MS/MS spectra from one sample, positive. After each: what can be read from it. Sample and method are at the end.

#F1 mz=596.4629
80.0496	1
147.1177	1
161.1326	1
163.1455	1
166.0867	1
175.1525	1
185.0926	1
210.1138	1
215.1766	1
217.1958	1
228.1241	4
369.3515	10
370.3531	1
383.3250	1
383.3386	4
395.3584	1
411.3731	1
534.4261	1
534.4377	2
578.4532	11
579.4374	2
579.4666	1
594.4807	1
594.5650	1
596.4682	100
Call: Tentative composition C33H62N3O6+. Confidence 0.56. RT = 5.7 min.
Peak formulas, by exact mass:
  m/z 596.4682 C33H62N3O6+ (precursor)
  m/z 579.4374 C33H59N2O6+ (NH3 lost)
  m/z 578.4532 C33H60N3O5+ (H2O lost)
  m/z 534.4261 C31H56N3O4+ (C2H6O2 lost)
  m/z 369.3515 C27H45+
  m/z 228.1241 C11H18NO4+
  m/z 217.1958 C16H25+
  m/z 215.1766 C11H23N2O2+
  m/z 210.1138 C11H16NO3+
  m/z 185.0926 C8H13N2O3+
  m/z 166.0867 C9H12NO2+
  m/z 163.1455 C7H19N2O2+
  m/z 161.1326 C12H17+
  m/z 147.1177 C11H15+
  m/z 80.0496 C5H6N+

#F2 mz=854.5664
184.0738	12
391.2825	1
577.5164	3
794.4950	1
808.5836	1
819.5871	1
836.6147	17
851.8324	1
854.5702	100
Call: Level 3: PC 42:10 | C50H80NO8P | [M+H]+. RT = 5.8 min.
Peak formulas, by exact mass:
  m/z 854.5702 C50H81NO8P+ (precursor)
  m/z 184.0738 C5H15NO4P+

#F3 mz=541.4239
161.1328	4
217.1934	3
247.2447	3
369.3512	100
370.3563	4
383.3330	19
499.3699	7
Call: Composition C35H57O4+; not identified further. Class: Steroids and steroid derivatives. Confidence 0.98. RT = 5.4 min.
Peak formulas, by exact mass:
  m/z 383.3330 C27H43O+
  m/z 369.3512 C27H45+
  m/z 161.1328 C12H17+

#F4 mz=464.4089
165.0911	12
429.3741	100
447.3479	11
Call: Composition C29H54NO3+; not identified further. Class: Prenol lipids. Confidence 0.99. RT = 5.5 min.
Peak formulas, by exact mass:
  m/z 429.3741 C29H49O2+ (H2O + NH3 lost)
  m/z 165.0911 C10H13O2+

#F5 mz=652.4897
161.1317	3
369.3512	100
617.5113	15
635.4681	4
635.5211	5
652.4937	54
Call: Likely formula C41H62O5 ([M+NH4]+, ion C41H66NO5+). Class: Steroids and steroid derivatives. Confidence 0.96. RT = 6.5 min.
Peak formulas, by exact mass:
  m/z 652.4937 C41H66NO5+ (precursor)
  m/z 635.4681 C41H63O5+ (NH3 lost)
  m/z 369.3512 C27H45+

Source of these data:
Organism or sample type: Rattus norvegicus
Feeding state: Fast
Method: reversed phase LC-QTOF
Genotype: low capacity runner
Treatment: ad libitum feeding
Material: plasma
Time: 52 weeks of diet
Data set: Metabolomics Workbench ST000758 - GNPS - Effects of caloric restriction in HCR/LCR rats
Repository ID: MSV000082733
